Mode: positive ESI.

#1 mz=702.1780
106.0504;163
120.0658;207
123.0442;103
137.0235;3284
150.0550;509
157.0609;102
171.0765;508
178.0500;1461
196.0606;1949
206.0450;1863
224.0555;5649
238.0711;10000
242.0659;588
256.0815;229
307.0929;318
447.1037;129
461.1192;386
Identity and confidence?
C31H32N3O16+; most likely C31H31N3O16 as [M+H]+. No structure assigned. (p = 0.97). tR 6.5 min.
Ranked candidates for C31H31N3O16 [M+H]+: COC(=O)C(COC(=O)C(COC(=O)C(CO)NC(=O)c1cccc(O)c1O)NC(=O)c1cccc(O)c1O)NC(=O)c1cccc(O)c1O (in silico): 0.22; other: 0.78
Peaks: 137.0235 = C7H5O3+; 150.0550 = C8H8NO2+; 171.0765 = C7H11N2O3+; 178.0500 = C9H8NO3+; 196.0606 = C9H10NO4+; 206.0450 = C10H8NO4+; 224.0555 = C10H10NO5+; 238.0711 = C11H12NO5+; 242.0659 = C10H12NO6+

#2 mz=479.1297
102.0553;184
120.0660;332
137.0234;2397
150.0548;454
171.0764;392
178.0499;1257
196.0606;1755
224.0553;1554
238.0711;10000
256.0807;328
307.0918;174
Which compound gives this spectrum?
The ion is C21H23N2O11+. (p = 1.00). tR 5.8 min.
Peaks: 137.0234 = C7H5O3+; 150.0548 = C8H8NO2+; 178.0499 = C9H8NO3+; 196.0606 = C9H10NO4+; 224.0553 = C10H10NO5+; 238.0711 = C11H12NO5+

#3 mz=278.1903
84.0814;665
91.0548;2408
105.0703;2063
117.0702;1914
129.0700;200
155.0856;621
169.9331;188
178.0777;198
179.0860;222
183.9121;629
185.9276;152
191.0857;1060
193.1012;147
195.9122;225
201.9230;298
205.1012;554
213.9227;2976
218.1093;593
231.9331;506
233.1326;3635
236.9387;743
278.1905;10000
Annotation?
The ion is C20H24N+. (p = 1.00). tR 6.2 min.
Peaks: 84.0814 = C5H10N+; 91.0548 = C7H7+; 105.0703 = C8H9+; 117.0702 = C9H9+; 129.0700 = C10H9+; 155.0856 = C12H11+; 179.0860 = C14H11+; 191.0857 = C15H11+; 193.1012 = C15H13+; 205.1012 = C16H13+; 218.1093 = C17H14+•; 233.1326 = C18H17+; 278.1905 = C20H24N+ precursor

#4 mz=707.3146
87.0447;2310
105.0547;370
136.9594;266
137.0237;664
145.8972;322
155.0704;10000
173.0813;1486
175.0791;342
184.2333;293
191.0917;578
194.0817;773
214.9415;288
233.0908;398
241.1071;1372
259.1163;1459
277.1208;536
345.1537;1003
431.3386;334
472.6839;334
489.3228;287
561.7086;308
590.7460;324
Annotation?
C32H51O17+; most likely C32H50O17 as [M+H]+. No structure assigned. (p = 0.96). tR 7.4 min.
Ranked candidates for C32H50O17 [M+H]+: CC(O)CC(=O)OC(C)CC(=O)OC(C)CC(=O)OC(C)CC(=O)OC(C)CC(=O)OC(C)CC(=O)OC(C)CC(=O)OC(C)CC(=O)O (in silico): 0.21; CCC(O)C(=O)OC(CC)C(=O)OC(CC)C(=O)OC(CC)C(=O)OC(CC)C(=O)OC(CC)C(=O)OC(CC)C(=O)OC(CC)C(=O)O: 0.05; other: 0.74
Peaks: 87.0447 = C4H7O2+; 137.0237 = C7H5O3+; 155.0704 = C8H11O3+; 173.0813 = C8H13O4+; 191.0917 = C8H15O5+; 241.1071 = C12H17O5+; 345.1537 = C16H25O8+

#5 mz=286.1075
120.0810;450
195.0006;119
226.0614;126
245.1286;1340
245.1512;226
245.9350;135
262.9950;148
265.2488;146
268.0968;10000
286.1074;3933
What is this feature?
C16H16NO4+; most likely C16H15NO4 as [M+H]+. No structure assigned. (p = 0.95). tR 7.6 min.
Ranked candidates for C16H15NO4 [M+H]+: Coumarin 343, O=C(O)c1cc2cc3c4c(c2oc1=O)CCCN4CCC3: 0.46; other: 0.54
Peaks: 120.0810 = C8H10N+; 268.0968 = C16H14NO3+; 286.1074 = C16H16NO4+ precursor

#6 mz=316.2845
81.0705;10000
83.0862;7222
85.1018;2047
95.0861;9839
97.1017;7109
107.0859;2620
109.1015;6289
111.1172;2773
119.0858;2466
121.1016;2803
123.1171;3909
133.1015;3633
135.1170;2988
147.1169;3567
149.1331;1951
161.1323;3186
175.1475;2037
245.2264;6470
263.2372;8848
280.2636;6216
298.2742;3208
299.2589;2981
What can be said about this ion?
The ion is C18H38NO3+. (p = 1.00). tR 7.4 min.
Peaks: 81.0705 = C6H9+; 83.0862 = C6H11+; 85.1018 = C6H13+; 95.0861 = C7H11+; 97.1017 = C7H13+; 107.0859 = C8H11+; 109.1015 = C8H13+; 111.1172 = C8H15+; 119.0858 = C9H11+; 121.1016 = C9H13+; 123.1171 = C9H15+; 133.1015 = C10H13+; 135.1170 = C10H15+; 147.1169 = C11H15+; 149.1331 = C11H17+; 161.1323 = C12H17+; 245.2264 = C18H29+; 263.2372 = C18H31O+; 280.2636 = C18H34NO+; 298.2742 = C18H36NO2+; 299.2589 = C18H35O3+

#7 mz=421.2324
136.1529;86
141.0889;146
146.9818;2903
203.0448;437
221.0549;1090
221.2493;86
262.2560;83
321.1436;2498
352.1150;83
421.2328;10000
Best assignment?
C18H39NaO7P+; most likely C18H39O7P as [M+Na]+. No structure assigned. (p = 1.00). tR 7.9 min.
Ranked candidates for C18H39O7P [M+Na]+: Tri(butoxyethyl)phosphate, CCCCOCCOP(=O)(OCCOCCCC)OCCOCCCC: 0.17; other: 0.83
Peaks: 141.0889 = C6H14NaO2+; 146.9818 = C2H5NaO4P+; 203.0448 = C6H13NaO4P+; 221.0549 = C6H15NaO5P+; 321.1436 = C12H27NaO6P+; 421.2328 = C18H39NaO7P+ precursor

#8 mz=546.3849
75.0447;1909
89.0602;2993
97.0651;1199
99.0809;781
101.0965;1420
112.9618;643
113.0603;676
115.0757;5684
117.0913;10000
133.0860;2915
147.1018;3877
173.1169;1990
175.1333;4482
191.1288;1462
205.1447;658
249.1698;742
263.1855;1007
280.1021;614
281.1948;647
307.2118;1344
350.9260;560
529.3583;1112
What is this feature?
C25H56NO11+; most likely C25H52O11 as [M+NH4]+. No structure assigned. (p = 0.99). tR 6.1 min.
Peaks: 75.0447 = C3H7O2+; 89.0602 = C4H9O2+; 97.0651 = C6H9O+; 99.0809 = C6H11O+; 101.0965 = C6H13O+; 113.0603 = C6H9O2+; 115.0757 = C6H11O2+; 117.0913 = C6H13O2+; 133.0860 = C6H13O3+; 147.1018 = C7H15O3+; 173.1169 = C9H17O3+; 175.1333 = C9H19O3+; 191.1288 = C9H19O4+; 205.1447 = C10H21O4+; 249.1698 = C12H25O5+; 263.1855 = C13H27O5+; 280.1021 = C10H18NO8+; 281.1948 = C13H29O6+; 529.3583 = C25H53O11+

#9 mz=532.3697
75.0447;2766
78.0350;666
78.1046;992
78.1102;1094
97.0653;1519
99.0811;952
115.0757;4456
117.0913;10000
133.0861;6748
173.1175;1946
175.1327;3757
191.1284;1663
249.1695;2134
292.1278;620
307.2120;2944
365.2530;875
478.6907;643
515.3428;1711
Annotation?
C24H54NO11+; most likely C24H50O11 as [M+NH4]+. No structure assigned. (p = 0.98). tR 5.7 min.
Peaks: 75.0447 = C3H7O2+; 97.0653 = C6H9O+; 99.0811 = C6H11O+; 115.0757 = C6H11O2+; 117.0913 = C6H13O2+; 133.0861 = C6H13O3+; 173.1175 = C9H17O3+; 175.1327 = C9H19O3+; 191.1284 = C9H19O4+; 249.1695 = C12H25O5+; 515.3428 = C24H51O11+

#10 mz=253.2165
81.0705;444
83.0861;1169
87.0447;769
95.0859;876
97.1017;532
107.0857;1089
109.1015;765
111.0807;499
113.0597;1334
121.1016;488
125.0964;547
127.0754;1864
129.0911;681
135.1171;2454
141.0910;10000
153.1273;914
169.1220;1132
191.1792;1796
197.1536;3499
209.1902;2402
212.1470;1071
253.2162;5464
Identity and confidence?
The ion is C16H29O2+. (p = 0.98). tR 7.6 min.
Peaks: 81.0705 = C6H9+; 83.0861 = C6H11+; 87.0447 = C4H7O2+; 95.0859 = C7H11+; 97.1017 = C7H13+; 107.0857 = C8H11+; 109.1015 = C8H13+; 111.0807 = C7H11O+; 113.0597 = C6H9O2+; 121.1016 = C9H13+; 125.0964 = C8H13O+; 127.0754 = C7H11O2+; 129.0911 = C7H13O2+; 135.1171 = C10H15+; 141.0910 = C8H13O2+; 153.1273 = C10H17O+; 169.1220 = C10H17O2+; 191.1792 = C14H23+; 197.1536 = C12H21O2+; 209.1902 = C14H25O+; 253.2162 = C16H29O2+ precursor

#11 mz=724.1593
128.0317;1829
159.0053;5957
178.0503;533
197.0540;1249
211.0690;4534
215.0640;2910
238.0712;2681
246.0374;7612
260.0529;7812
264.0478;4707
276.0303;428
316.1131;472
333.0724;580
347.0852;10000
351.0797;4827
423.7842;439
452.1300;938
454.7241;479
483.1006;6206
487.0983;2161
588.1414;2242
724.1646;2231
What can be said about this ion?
C31H31N3NaO16+; most likely C31H31N3O16 as [M+Na]+. No structure assigned. (p = 0.99). tR 6.4 min.
Ranked candidates for C31H31N3O16 [M+Na]+: COC(=O)C(COC(=O)C(COC(=O)C(CO)NC(=O)c1cccc(O)c1O)NC(=O)c1cccc(O)c1O)NC(=O)c1cccc(O)c1O (in silico): 0.09; CC(OC(=O)C(COC(=O)C(CO)NC(=O)c1cccc(O)c1O)NC(=O)c1cccc(O)c1O)C(NC(=O)c1cccc(O)c1O)C(=O)O (in silico): 0.03; other: 0.88
Peaks: 128.0317 = C3H7NNaO3+; 159.0053 = C7H4NaO3+; 178.0503 = C9H8NO3+; 197.0540 = C6H10N2NaO4+; 211.0690 = C7H12N2NaO4+; 215.0640 = C6H12N2NaO5+; 238.0712 = C11H12NO5+; 724.1646 = C31H31N3NaO16+ precursor

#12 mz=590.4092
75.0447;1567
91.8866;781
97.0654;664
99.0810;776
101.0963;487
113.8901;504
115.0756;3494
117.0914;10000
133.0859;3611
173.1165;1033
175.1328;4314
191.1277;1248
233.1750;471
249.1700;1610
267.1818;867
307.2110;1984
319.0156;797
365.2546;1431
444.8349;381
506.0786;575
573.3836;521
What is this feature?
C27H60NO12+; most likely C27H56O12 as [M+NH4]+. No structure assigned. (p = 0.98). tR 6.0 min.
Peaks: 75.0447 = C3H7O2+; 97.0654 = C6H9O+; 99.0810 = C6H11O+; 101.0963 = C6H13O+; 115.0756 = C6H11O2+; 117.0914 = C6H13O2+; 133.0859 = C6H13O3+; 173.1165 = C9H17O3+; 175.1328 = C9H19O3+; 191.1277 = C9H19O4+; 233.1750 = C12H25O4+; 249.1700 = C12H25O5+; 267.1818 = C12H27O6+; 307.2110 = C15H31O6+; 573.3836 = C27H57O12+

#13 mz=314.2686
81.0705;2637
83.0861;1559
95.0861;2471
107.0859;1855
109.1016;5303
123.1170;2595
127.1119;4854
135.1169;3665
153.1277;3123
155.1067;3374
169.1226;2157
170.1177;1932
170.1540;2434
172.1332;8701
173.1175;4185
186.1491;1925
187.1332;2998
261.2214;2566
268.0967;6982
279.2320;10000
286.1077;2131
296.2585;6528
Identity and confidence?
The ion is C18H36NO3+. Class: Fatty Acyls. (p = 1.00). tR 7.5 min.
Peaks: 81.0705 = C6H9+; 83.0861 = C6H11+; 95.0861 = C7H11+; 107.0859 = C8H11+; 109.1016 = C8H13+; 123.1170 = C9H15+; 127.1119 = C8H15O+; 135.1169 = C10H15+; 153.1277 = C10H17O+; 155.1067 = C9H15O2+; 169.1226 = C10H17O2+; 170.1177 = C9H16NO2+; 170.1540 = C10H20NO+; 172.1332 = C9H18NO2+; 173.1175 = C9H17O3+; 186.1491 = C10H20NO2+; 187.1332 = C10H19O3+; 261.2214 = C18H29O+; 279.2320 = C18H31O2+; 296.2585 = C18H34NO2+

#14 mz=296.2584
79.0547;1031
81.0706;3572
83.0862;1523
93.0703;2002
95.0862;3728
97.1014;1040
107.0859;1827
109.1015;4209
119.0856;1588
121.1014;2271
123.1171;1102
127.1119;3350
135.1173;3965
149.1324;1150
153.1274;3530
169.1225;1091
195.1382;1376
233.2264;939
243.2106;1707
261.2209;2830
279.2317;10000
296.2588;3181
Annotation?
The ion is C18H34NO2+. (p = 0.98). tR 7.5 min.
Peaks: 79.0547 = C6H7+; 81.0706 = C6H9+; 83.0862 = C6H11+; 93.0703 = C7H9+; 95.0862 = C7H11+; 97.1014 = C7H13+; 107.0859 = C8H11+; 109.1015 = C8H13+; 119.0856 = C9H11+; 121.1014 = C9H13+; 123.1171 = C9H15+; 127.1119 = C8H15O+; 135.1173 = C10H15+; 149.1324 = C11H17+; 153.1274 = C10H17O+; 169.1225 = C10H17O2+; 195.1382 = C12H19O2+; 233.2264 = C17H29+; 243.2106 = C18H27+; 261.2209 = C18H29O+; 279.2317 = C18H31O2+; 296.2588 = C18H34NO2+ precursor

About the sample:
MS platform: Q Exactive
Run type: standard
Method: chelomics
Material: siderophore standard mix (apo form)
Title: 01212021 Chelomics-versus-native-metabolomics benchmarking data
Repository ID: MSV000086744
